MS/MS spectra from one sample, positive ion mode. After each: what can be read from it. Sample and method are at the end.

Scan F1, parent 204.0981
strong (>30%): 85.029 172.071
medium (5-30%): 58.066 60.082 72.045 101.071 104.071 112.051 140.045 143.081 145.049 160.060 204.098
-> Ion formula C7H14N3O4+; adduct and structure open. Class: Carboxylic acids and derivatives. tR 0.7 min.
Assigned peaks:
  58.066 = C3H8N+ (loss of C4H6N2O4)
  60.082 = C3H10N+ (loss of C4H4N2O4)
  72.045 = C3H6NO+ (loss of C4H8N2O3)
  85.029 = C4H5O2+ (loss of C3H9N3O2)
  101.071 = C4H9N2O+ (loss of C3H5NO3)
  104.071 = C4H10NO2+ (loss of C3H4N2O2)
  112.051 = C4H6N3O+ (loss of C3H8O3)
  140.045 = C5H6N3O2+ (loss of C2H8O2)
  143.081 = C6H11N2O2+ (loss of CH3NO2)
  145.049 = C6H9O4+ (loss of CH5N3)
  160.060 = C6H10NO4+ (loss of CH4N2)
  172.071 = C6H10N3O3+ (loss of CH4O)
  204.098 = C7H14N3O4+ (precursor)

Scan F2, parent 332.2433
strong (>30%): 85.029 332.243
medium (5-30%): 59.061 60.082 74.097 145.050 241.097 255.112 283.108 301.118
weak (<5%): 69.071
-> [M+H]+ of CAR 10:0;O, C17H33NO5 (rule-based lipid annotation). tR 0.8 min.
Assigned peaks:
  60.082 = C3H10N+
  69.071 = C5H9+
  74.097 = C4H12N+
  85.029 = C4H5O2+
  145.050 = C6H9O4+ (loss of C11H25NO)
  332.243 = C17H34NO5+ (precursor)

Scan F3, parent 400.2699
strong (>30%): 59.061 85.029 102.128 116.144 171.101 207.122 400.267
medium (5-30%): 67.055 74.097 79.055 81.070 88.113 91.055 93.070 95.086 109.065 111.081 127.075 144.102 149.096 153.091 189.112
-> CAR 14:2;O2, C21H37NO6, [M+H]+; acylcarnitine by its class-specific fragments. tR 0.8 min.
Assigned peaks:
  67.055 = C5H7+
  74.097 = C4H12N+
  79.055 = C6H7+
  81.070 = C6H9+
  85.029 = C4H5O2+
  88.113 = C5H14N+
  91.055 = C7H7+
  93.070 = C7H9+
  95.086 = C7H11+
  102.128 = C6H16N+
  109.065 = C7H9O+
  111.081 = C7H11O+
  116.144 = C7H18N+
  127.075 = C7H11O2+
  144.102 = C7H14NO2+
  149.096 = C10H13O+
  153.091 = C9H13O2+
  171.101 = C9H15O3+
  189.112 = C9H17O4+
  207.122 = C9H19O5+ (loss of C12H19NO)
  400.267 = C21H38NO6+ (precursor)

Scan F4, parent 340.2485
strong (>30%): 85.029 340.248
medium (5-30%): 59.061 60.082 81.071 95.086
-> Level 3: CAR 12:2 | C19H33NO4 | [M+H]+. tR 0.8 min.
Assigned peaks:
  60.082 = C3H10N+
  81.071 = C6H9+
  85.029 = C4H5O2+
  95.086 = C7H11+
  340.248 = C19H34NO4+ (precursor)

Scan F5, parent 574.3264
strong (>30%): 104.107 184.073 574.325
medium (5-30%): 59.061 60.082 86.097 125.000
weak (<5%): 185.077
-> Ion formula C26H54ClNO8P+; adduct and structure open. Class: Glycerophospholipids. tR 1.0 min.
Ranked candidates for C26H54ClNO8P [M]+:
  CCCCCCCCC(O)C(Cl)CCCCCCCC(=O)OC(CO)CO[P+]([O-])(O)OCC[N+](C)(C)C (0.14)
  not listed (0.86)
Assigned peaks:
  60.082 = C3H10N+
  86.097 = C5H12N+
  104.107 = C5H14NO+
  574.325 = C26H54ClNO8P+ (precursor)

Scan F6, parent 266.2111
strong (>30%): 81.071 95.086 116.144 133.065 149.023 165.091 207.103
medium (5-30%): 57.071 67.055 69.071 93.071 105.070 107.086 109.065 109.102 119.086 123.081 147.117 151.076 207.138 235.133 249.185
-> Ion formula C16H28NO2+; adduct and structure open. tR 1.0 min.
Assigned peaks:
  57.071 = C4H9+
  67.055 = C5H7+ (loss of C11H21NO2)
  69.071 = C5H9+ (loss of C11H19NO2)
  81.071 = C6H9+ (loss of C10H19NO2)
  93.071 = C7H9+ (loss of C9H19NO2)
  95.086 = C7H11+ (loss of C9H17NO2)
  105.070 = C8H9+ (loss of C8H19NO2)
  107.086 = C8H11+ (loss of C8H17NO2)
  109.065 = C7H9O+ (loss of C9H19NO)
  109.102 = C8H13+ (loss of C8H15NO2)
  119.086 = C9H11+ (loss of C7H17NO2)
  123.081 = C8H11O+ (loss of C8H17NO)
  133.065 = C9H9O+ (loss of C7H19NO)
  147.117 = C11H15+ (loss of C5H13NO2)
  151.076 = C9H11O2+ (loss of C7H17N)
  165.091 = C10H13O2+ (loss of C6H15N)
  207.138 = C13H19O2+ (loss of C3H9N)
  249.185 = C16H25O2+ (loss of NH3)

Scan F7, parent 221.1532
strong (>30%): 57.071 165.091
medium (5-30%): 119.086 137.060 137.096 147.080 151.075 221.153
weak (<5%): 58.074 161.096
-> Ion formula C14H21O2+; adduct and structure open. Class: Prenol lipids. tR 1.0 min.
Assigned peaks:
  57.071 = C4H9+ (loss of C10H12O2)
  119.086 = C9H11+ (loss of C5H10O2)
  137.060 = C8H9O2+ (loss of C6H12)
  137.096 = C9H13O+ (loss of C5H8O)
  147.080 = C10H11O+ (loss of C4H10O)
  151.075 = C9H11O2+ (loss of C5H10)
  161.096 = C11H13O+ (loss of C3H8O)
  165.091 = C10H13O2+ (loss of C4H8)
  221.153 = C14H21O2+ (precursor)

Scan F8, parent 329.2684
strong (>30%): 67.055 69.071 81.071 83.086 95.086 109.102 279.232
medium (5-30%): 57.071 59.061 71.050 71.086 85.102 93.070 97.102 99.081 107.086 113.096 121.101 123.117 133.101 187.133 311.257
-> Likely formula C19H36O4 ([M+H]+, ion C19H37O4+). tR 1.1 min.
Assigned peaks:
  57.071 = C4H9+
  67.055 = C5H7+
  69.071 = C5H9+
  71.050 = C4H7O+
  71.086 = C5H11+
  81.071 = C6H9+
  83.086 = C6H11+
  85.102 = C6H13+
  93.070 = C7H9+
  95.086 = C7H11+
  97.102 = C7H13+
  99.081 = C6H11O+
  107.086 = C8H11+
  109.102 = C8H13+
  113.096 = C7H13O+
  121.101 = C9H13+
  123.117 = C9H15+
  133.101 = C10H13+ (loss of C9H24O4)
  187.133 = C10H19O3+ (loss of C9H18O)
  279.232 = C18H31O2+ (loss of CH6O2)

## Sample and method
Sample origin: Homo sapiens
This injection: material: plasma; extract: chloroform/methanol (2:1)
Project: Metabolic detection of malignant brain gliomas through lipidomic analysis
